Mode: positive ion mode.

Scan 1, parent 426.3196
355.261,1.000 "C24H35O2+ (H9NO3 lost)"
356.265,0.249
411.219,0.150
393.209,0.070
213.161,0.060 "C16H21+"
373.272,0.058 "C24H37O3+ (2 H2O + NH3 lost)"
245.151,0.052
145.098,0.047
147.114,0.046 "C11H15+"
247.167,0.043
227.177,0.042 "C17H23+ (C7H21NO5 lost)"
199.147,0.041 "C15H19+"
412.223,0.035
337.250,0.034 "C24H33O+ (H11NO4 lost)"
161.128,0.033
254.200,0.033
159.115,0.030 "C12H15+"
357.269,0.027
261.183,0.025
241.193,0.024
259.166,0.022
133.098,0.022
273.180,0.022
227.141,0.021 "C16H19O+ (C8H25NO4 lost)"
394.213,0.021
185.130,0.021 "C14H17+"
255.208,0.020
-> C24H40O5, [M+NH4]+: cholic acid or an isomer (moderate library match). CC(CCC(=O)O)C1CCC2C3C(O)CC4CC(O)CCC4(C)C3CC(O)C12C. Class: Steroids and steroid derivatives. Elutes at 5.2 min.

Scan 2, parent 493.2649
120.078,1.000
187.104,0.550 "C8H15N2O3+"
229.153,0.231 "C11H21N2O3+"
279.168,0.219 "C15H23N2O3+"
143.116,0.159 "C7H15N2O+"
86.095,0.131 "C5H12N+"
215.101,0.116 "C9H15N2O4+"
110.069,0.104 "C5H8N3+"
235.108,0.100
121.081,0.084
129.099,0.076
201.118,0.072
169.095,0.066 "C8H13N2O2+"
72.080,0.062 "C4H10N+"
70.064,0.052 "C4H8N+"
171.111,0.050 "C8H15N2O2+"
219.146,0.047 "C13H19N2O+"
127.085,0.045 "C6H11N2O+"
142.082,0.044
217.079,0.044 "C8H13N2O5+"
239.114,0.041 "C15H15N2O+"
263.137,0.038
344.170,0.037
155.080,0.037
130.048,0.036
173.127,0.036
156.076,0.035
136.073,0.034
-> C24H37N4O7+; most likely C24H36N4O7 as [M+H]+. No structure assigned. Estimated probability 0.96. Elutes at 3.6 min.
Possible structures for C24H36N4O7 [M+H]+ (probability): CC(C)CC(NC(=O)C(Cc1ccccc1)NC(=O)C(NC(=O)C(N)CC(=O)O)C(C)C)C(=O)O (in silico) 0.07; CCC(C)C(NC(=O)C(Cc1ccccc1)NC(=O)C(NC(=O)C(N)CC(=O)O)C(C)C)C(=O)O (in silico) 0.03; other 0.90

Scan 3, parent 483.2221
151.073,1.000 "C9H11O2+"
191.103,0.178 "C12H15O2+"
175.073,0.109 "C11H11O2+"
289.178,0.104 "C18H25O3+ (C6H10O7 lost)"
152.077,0.102
271.168,0.088 "C18H23O2+"
217.084,0.061 "C13H13O3+"
177.088,0.045 "C11H13O2+"
372.193,0.036
247.096,0.035
141.016,0.033
113.021,0.029
-> C24H35O10+; most likely C24H34O10 as [M+H]+. No structure assigned. Estimated probability 0.92. Elutes at 4.6 min.

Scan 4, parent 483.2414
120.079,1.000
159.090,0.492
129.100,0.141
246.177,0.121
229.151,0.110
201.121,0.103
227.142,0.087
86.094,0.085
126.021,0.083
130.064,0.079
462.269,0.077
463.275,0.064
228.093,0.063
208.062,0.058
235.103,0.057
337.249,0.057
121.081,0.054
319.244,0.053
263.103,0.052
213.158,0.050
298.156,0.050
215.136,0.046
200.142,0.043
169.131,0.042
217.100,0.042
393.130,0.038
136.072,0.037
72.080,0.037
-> No annotation. Elutes at 3.9 min.

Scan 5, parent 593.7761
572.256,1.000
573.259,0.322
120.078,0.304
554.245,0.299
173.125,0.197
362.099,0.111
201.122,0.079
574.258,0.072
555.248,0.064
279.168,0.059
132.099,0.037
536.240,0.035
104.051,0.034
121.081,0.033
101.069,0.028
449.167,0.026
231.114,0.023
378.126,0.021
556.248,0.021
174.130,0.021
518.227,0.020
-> No confident match or formula. Elutes at 4.4 min.

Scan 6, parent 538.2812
148.002,1.000
518.223,0.404
536.237,0.271
502.258,0.261
484.249,0.193
520.269,0.180 "C26H43NNaO6S+ (H2O lost)"
519.227,0.139
462.270,0.128
538.280,0.114 "C26H45NNaO7S+ precursor"
126.019,0.096 "C5H4NO3+"
500.212,0.091
503.260,0.087
337.251,0.080
395.256,0.074
149.999,0.071
229.152,0.059
413.262,0.047
161.129,0.046
159.116,0.046 "C12H15+"
521.269,0.044
463.274,0.041
377.241,0.040
485.247,0.040 "C23H42NaO7S+ (C3H3N lost)"
208.063,0.040
480.279,0.033
147.112,0.032
501.214,0.031
149.003,0.031
-> C26H45NNaO7S+; most likely C26H45NO7S as [M+Na]+. No structure assigned. Likely class: Steroids and steroid derivatives. Estimated probability 0.98. Elutes at 4.0 min.
Possible structures for C26H45NO7S [M+Na]+ (probability): taurohyocholic acid, CC(CCC(=O)NCCS(=O)(=O)O)C1CCC2C3C(O)C(O)C4CC(O)CCC4(C)C3CCC12C 0.30; CC(CCC(=O)NCCS(=O)(=O)O)C1CCC2C3C(O)CC4CC(O)CCC4(C)C3C(O)CC12C 0.04; CC(CCC(=O)NCCS(=O)(=O)O)C1CCC2C3CC(O)C4CC(O)CCC4(C)C3CC(O)C12C 0.04; other 0.62

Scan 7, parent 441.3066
229.152,1.000 "C11H21N2O3+"
215.137,0.244 "C10H19N2O3+"
185.161,0.149 "C10H21N2O+"
230.156,0.143
86.095,0.133 "C5H12N+"
70.065,0.099 "C4H8N+"
120.078,0.054
173.127,0.049 "C8H17N2O2+"
183.147,0.045 "C10H19N2O+"
199.178,0.045 "C11H23N2O+"
159.089,0.039
72.079,0.034
129.100,0.034
169.129,0.032
197.127,0.030
213.157,0.029
136.074,0.027
201.118,0.026
216.140,0.025
110.069,0.024
227.173,0.024
186.165,0.023
-> C22H41N4O5+; most likely C22H40N4O5 as [M+H]+. No structure assigned. Estimated probability 0.99. Elutes at 3.4 min.

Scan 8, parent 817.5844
355.262,1.000 "C24H35O2+"
373.272,0.491 "C24H37O3+"
356.265,0.270
374.276,0.134
337.251,0.043 "C24H33O+"
357.267,0.035
245.151,0.020
-> Ion formula C48H81O10+; adduct and structure open. Likely class: Steroids and steroid derivatives. Estimated probability 1.00. Elutes at 5.2 min.
Possible structures for C24H40O5 [2M+H]+ (probability): cholic acid, CC(CCC(=O)O)C1CCC2C3C(O)CC4CC(O)CCC4(C)C3CC(O)C12C 0.30; other 0.70

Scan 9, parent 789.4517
472.276,1.000
298.174,0.647
280.163,0.421 "C14H22N3O3+"
397.244,0.357
120.079,0.348
185.089,0.319
789.453,0.294
619.345,0.275
597.339,0.268
171.111,0.265 "C8H15N2O2+"
473.278,0.247
615.350,0.234
318.179,0.232 "C17H24N3O3+"
714.418,0.183 "C36H56N7O8+ (C2H5NO2 lost)"
332.159,0.147
270.179,0.145 "C13H24N3O3+"
314.148,0.141
369.247,0.139
427.233,0.118
484.254,0.117
167.079,0.103
598.343,0.102
620.348,0.094
502.266,0.093
299.177,0.092
445.242,0.092
213.158,0.090 "C11H21N2O2+"
398.246,0.088
-> C38H61N8O10+; most likely C38H60N8O10 as [M+H]+. No structure assigned. Likely class: Polypeptides. Estimated probability 0.96. Elutes at 3.8 min.

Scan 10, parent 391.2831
355.262,1.000 "C24H35O2+ (2 H2O lost)"
159.114,0.488 "C12H15+"
161.130,0.294 "C12H17+"
147.114,0.279 "C11H15+"
135.114,0.248 "C10H15+"
173.130,0.217 "C13H17+"
356.266,0.193
145.099,0.182 "C11H13+"
133.098,0.165 "C10H13+"
213.161,0.141 "C16H21+ (C8H18O4 lost)"
199.145,0.138 "C15H19+ (C9H20O4 lost)"
195.135,0.135 "C12H19O2+ (C12H20O2 lost)"
337.251,0.135 "C24H33O+ (3 H2O lost)"
119.084,0.127 "C9H11+"
177.125,0.126 "C12H17O+"
121.099,0.123 "C9H13+"
149.130,0.117 "C11H17+"
254.201,0.110
185.130,0.108 "C14H17+"
175.145,0.103
255.208,0.096 "C19H27+ (C5H12O4 lost)"
131.083,0.093 "C10H11+"
193.120,0.092 "C12H17O2+ (C12H22O2 lost)"
107.084,0.092 "C8H11+"
105.068,0.090 "C8H9+"
207.135,0.090 "C13H19O2+ (C11H20O2 lost)"
373.272,0.081 "C24H37O3+ (H2O lost)"
95.084,0.080 "C7H11+"
-> C24H39O4+; most likely C24H38O4 as [M+H]+. No structure assigned. Likely class: Steroids and steroid derivatives. Estimated probability 0.81. Elutes at 4.8 min.
Possible structures (probability): CC(CCC(=O)O)C1CCC2C3CC(=O)C4CC(O)CCC4(C)C3CCC12C as [M+H]+ 0.16; 3beta,7beta-Dihydroxychol-5-en-24-oic Acid, CC(CCC(=O)O)C1CCC2C3C(O)C=C4CC(O)CCC4(C)C3CCC12C as [M+H]+ 0.06; Muricholic acid, CC(CCC(=O)O)C1CCC2C3C(O)C(O)C4CC(O)CCC4(C)C3CCC12C as [M+H-H2O]+ 0.04; 12alpha-hydroxy-3-oxo-5beta-cholan-24-oate, CC(CCC(=O)O)C1CCC2C3CCC4CC(=O)CCC4(C)C3CC(O)C12C as [M+H]+ 0.04; other 0.70

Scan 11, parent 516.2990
126.019,1.000 "C2H8NO3S+"
337.251,0.670
462.266,0.552 "C26H40NO4S+ (3 H2O lost)"
355.262,0.252
159.114,0.215 "C12H15+"
161.130,0.213 "C12H17+"
208.062,0.205 "C7H14NO4S+"
319.241,0.202
480.278,0.200 "C26H42NO5S+ (2 H2O lost)"
338.254,0.186
463.270,0.185
147.114,0.146 "C11H15+"
199.146,0.140 "C15H19+"
213.162,0.115 "C16H21+"
173.130,0.101 "C13H17+"
175.146,0.089 "C13H19+"
145.098,0.088
177.125,0.087 "C12H17O+"
309.256,0.079
185.130,0.077 "C14H17+"
300.124,0.076 "C14H22NO4S+"
481.280,0.072
133.098,0.070
227.141,0.070 "C16H19O+"
175.109,0.070 "C12H15O+"
356.265,0.068
171.112,0.068
320.244,0.068
-> C26H46NO7S+; most likely C26H45NO7S as [M+H]+. No structure assigned. Likely class: Steroids and steroid derivatives. Estimated probability 0.99. Elutes at 4.0 min.
Possible structures for C26H45NO7S [M+H]+ (probability): taurohyocholic acid, CC(CCC(=O)NCCS(=O)(=O)O)C1CCC2C3C(O)C(O)C4CC(O)CCC4(C)C3CCC12C 0.30; CC(CCC(=O)NCCS(=O)(=O)O)C1CCC2C3(O)CCC4CC(O)CCC4(C)C3CC(O)C12C 0.05; CC(CCC(=O)NCCS(=O)(=O)O)C1CCC2C3CC(O)C4CC(O)CCC4(C)C3CC(O)C12C 0.03; other 0.62

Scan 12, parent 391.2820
355.262,1.000 "C24H35O2+ (2 H2O lost)"
147.114,0.378
161.129,0.343 "C12H17+"
145.099,0.258 "C11H13+"
356.265,0.243
159.114,0.238 "C12H15+"
213.160,0.236 "C16H21+ (C8H18O4 lost)"
133.098,0.228 "C10H13+"
207.135,0.220 "C13H19O2+ (C11H20O2 lost)"
247.167,0.218 "C16H23O2+ (C8H16O2 lost)"
119.083,0.204 "C9H11+"
371.257,0.179
261.182,0.174 "C17H25O2+ (C7H14O2 lost)"
231.172,0.171 "C16H23O+ (C8H16O3 lost)"
373.272,0.162 "C24H37O3+ (H2O lost)"
353.245,0.150
199.146,0.149 "C15H19+ (C9H20O4 lost)"
245.152,0.147 "C16H21O2+ (C8H18O2 lost)"
107.083,0.136 "C8H11+"
121.099,0.135 "C9H13+"
211.145,0.107 "C16H19+ (C8H20O4 lost)"
185.129,0.104 "C14H17+"
135.114,0.098
105.068,0.094 "C8H9+"
173.129,0.088
171.114,0.086 "C13H15+"
259.167,0.084 "C17H23O2+ (C7H16O2 lost)"
229.156,0.082 "C16H21O+ (C8H18O3 lost)"
-> Level 2: cholic acid | C24H40O5 | [M+H-H2O]+ | C1CC(O)CC2CC(O)C3C(CC(O)C4(C)C(C(C)CCC(=O)O)CCC34)C12C The isomer 1,3,12-Trihydroxycholan-24-oic acid (CC(CCC(=O)O)C1CCC2C3CCC4CC(O)CC(O)C4(C)C3CC(O)C12C) fits about as well. Elutes at 5.2 min.

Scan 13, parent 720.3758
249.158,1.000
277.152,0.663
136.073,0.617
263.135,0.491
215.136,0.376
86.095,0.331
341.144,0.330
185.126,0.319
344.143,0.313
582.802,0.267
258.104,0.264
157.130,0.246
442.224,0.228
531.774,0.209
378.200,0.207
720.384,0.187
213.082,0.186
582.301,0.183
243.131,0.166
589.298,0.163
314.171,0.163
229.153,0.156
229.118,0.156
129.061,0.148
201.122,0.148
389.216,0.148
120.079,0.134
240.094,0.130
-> Not annotated. Elutes at 3.8 min.

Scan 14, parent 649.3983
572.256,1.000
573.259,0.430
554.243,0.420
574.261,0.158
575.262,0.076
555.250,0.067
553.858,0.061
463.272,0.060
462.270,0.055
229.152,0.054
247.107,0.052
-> Unassigned. Elutes at 4.4 min.

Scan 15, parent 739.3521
201.121,1.000
229.115,0.804 "C10H17N2O4+"
136.073,0.551
445.191,0.387
295.161,0.324
251.101,0.261
330.165,0.228
217.079,0.202 "C8H13N2O5+"
427.178,0.187
380.143,0.166
273.130,0.142
474.230,0.137
312.152,0.135
202.126,0.130
580.253,0.125
159.089,0.116 "C10H11N2+"
608.258,0.114 "C32H38N3O9+ (CH13N3O4 lost)"
229.151,0.105
120.079,0.104
279.097,0.097
495.167,0.093
175.118,0.081 "C6H15N4O2+"
301.129,0.080
296.162,0.078
141.099,0.075
446.196,0.070
319.162,0.069
428.186,0.068
-> C33H51N6O13+; most likely C33H50N6O13 as [M+H]+. No structure assigned. Likely class: Polypeptides. Estimated probability 0.95. Elutes at 3.7 min.

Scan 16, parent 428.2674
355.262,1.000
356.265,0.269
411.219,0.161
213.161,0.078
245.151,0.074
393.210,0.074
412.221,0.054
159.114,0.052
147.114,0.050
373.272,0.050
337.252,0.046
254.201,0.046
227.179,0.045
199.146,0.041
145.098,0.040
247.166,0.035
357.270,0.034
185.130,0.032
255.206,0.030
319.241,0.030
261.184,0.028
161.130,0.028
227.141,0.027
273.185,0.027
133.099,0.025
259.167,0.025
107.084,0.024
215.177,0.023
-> Unassigned. Elutes at 5.2 min.

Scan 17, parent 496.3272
337.250,1.000 "C24H33O+ (C3H13NO6 lost)"
442.295,0.572 "C27H40NO4+ (3 H2O lost)"
319.240,0.429 "C24H31+ (C3H15NO7 lost)"
380.293,0.355
444.291,0.249
338.254,0.204
209.129,0.180 "C16H17+"
398.302,0.172
443.297,0.162
213.164,0.157 "C16H21+"
108.045,0.153
381.296,0.134
106.048,0.116 "C3H8NO3+"
188.089,0.110 "C8H14NO4+"
185.130,0.103 "C14H17+"
295.238,0.099
227.139,0.097
293.224,0.093
320.242,0.086
211.150,0.086
225.159,0.080
237.162,0.079 "C18H21+"
355.259,0.067
255.172,0.066 "C18H23O+"
309.252,0.065
227.179,0.064 "C17H23+"
169.099,0.063
339.259,0.060
-> [M+H]+ of C27H45NO7. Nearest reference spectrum Ser-CA, CC(CCC(=O)NC(CO)C(=O)O)C1CCC2C3C(O)CC4CC(O)CCC4(C)C3CC(O)C12C; the fit is partial, so an isomer is as likely. Compound class: Lipids and lipid-like molecules / Steroids and steroid derivatives. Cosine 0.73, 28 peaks. Elutes at 4.6 min.

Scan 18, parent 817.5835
355.262,1.000 "C24H35O2+"
373.273,0.622 "C24H37O3+"
356.265,0.265
374.277,0.162
337.251,0.096 "C24H33O+"
159.115,0.038
391.283,0.035
357.269,0.035
338.254,0.026
375.279,0.024
313.214,0.023
343.261,0.022
161.130,0.021
-> Ion formula C48H81O10+; adduct and structure open. Likely class: Steroids and steroid derivatives. Estimated probability 1.00. Elutes at 4.8 min.
Possible structures for C24H40O5 [2M+H]+ (probability): cholic acid, CC(CCC(=O)O)C1CCC2C3C(O)CC4CC(O)CCC4(C)C3CC(O)C12C 0.30; other 0.70

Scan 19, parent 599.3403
169.095,1.000 "C8H13N2O2+"
371.227,0.527
141.099,0.365
201.121,0.333
282.179,0.330 "C14H24N3O3+"
397.206,0.312 "C18H29N4O6+"
326.169,0.283
229.152,0.262 "C11H21N2O3+"
203.137,0.221 "C9H19N2O3+"
229.116,0.183
254.184,0.122 "C13H24N3O2+"
170.098,0.107
86.095,0.104 "C5H12N+"
372.229,0.100
185.125,0.095
129.099,0.076
187.069,0.067 "C7H11N2O4+"
263.135,0.065
70.064,0.061 "C4H8N+"
510.293,0.060
344.179,0.059
283.182,0.059
327.172,0.058
120.079,0.056
398.210,0.053
183.109,0.049
300.186,0.048
211.140,0.047
-> C27H47N6O9+; most likely C27H46N6O9 as [M+H]+. No structure assigned. Likely class: Polypeptides. Estimated probability 0.97. Elutes at 3.3 min.

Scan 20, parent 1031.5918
480.278,1.000
462.267,0.392
481.281,0.291
498.289,0.174
463.270,0.114
516.299,0.109
482.279,0.075
337.251,0.069
126.020,0.065 "C2H8NO3S+"
355.262,0.057
499.291,0.051
517.303,0.035
1031.597,0.033
464.268,0.030
373.273,0.022
-> Ion formula C52H91N2O14S2+; adduct and structure open. Estimated probability 1.00. Elutes at 4.0 min.
Possible structures for C26H45NO7S [2M+H]+ (probability): taurohyocholic acid, CC(CCC(=O)NCCS(=O)(=O)O)C1CCC2C3C(O)C(O)C4CC(O)CCC4(C)C3CCC12C 0.30; other 0.70

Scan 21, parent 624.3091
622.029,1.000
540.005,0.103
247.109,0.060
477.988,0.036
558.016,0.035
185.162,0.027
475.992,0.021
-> Unknown. Elutes at 4.3 min.

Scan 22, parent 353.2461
235.146,1.000 "C18H19+ (C6H14O2 lost)"
143.083,0.939
145.099,0.936 "C11H13+"
297.183,0.841 "C20H25O2+ (C4H8 lost)"
245.151,0.769 "C16H21O2+ (C8H12 lost)"
225.162,0.756 "C17H21+ (C7H12O2 lost)"
209.130,0.744 "C16H17+ (C8H16O2 lost)"
253.156,0.734 "C18H21O+ (C6H12O lost)"
271.167,0.722 "C18H23O2+ (C6H10 lost)"
157.099,0.666 "C12H13+ (C12H20O2 lost)"
183.114,0.658 "C14H15+ (C10H18O2 lost)"
185.130,0.649 "C14H17+ (C10H16O2 lost)"
227.140,0.588 "C16H19O+ (C8H14O lost)"
353.245,0.564 "C24H33O2+ precursor"
317.224,0.452 "C24H29+ (2 H2O lost)"
169.099,0.435 "C13H13+ (C11H20O2 lost)"
199.146,0.431 "C15H19+ (C9H14O2 lost)"
197.129,0.425 "C15H17+ (C9H16O2 lost)"
335.235,0.414 "C24H31O+ (H2O lost)"
285.183,0.378 "C19H25O2+ (C5H8 lost)"
196.122,0.363
171.114,0.346 "C13H15+ (C11H18O2 lost)"
170.105,0.324
210.137,0.294
223.146,0.250 "C17H19+ (C7H14O2 lost)"
211.144,0.202 "C16H19+ (C8H14O2 lost)"
184.120,0.201
155.082,0.199
-> Ion formula C24H33O2+; adduct and structure open. Likely class: Steroids and steroid derivatives. May be an in-source fragment. Estimated probability 1.00. Elutes at 4.9 min.

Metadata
Organism: Mus musculus
MS platform: impact
Study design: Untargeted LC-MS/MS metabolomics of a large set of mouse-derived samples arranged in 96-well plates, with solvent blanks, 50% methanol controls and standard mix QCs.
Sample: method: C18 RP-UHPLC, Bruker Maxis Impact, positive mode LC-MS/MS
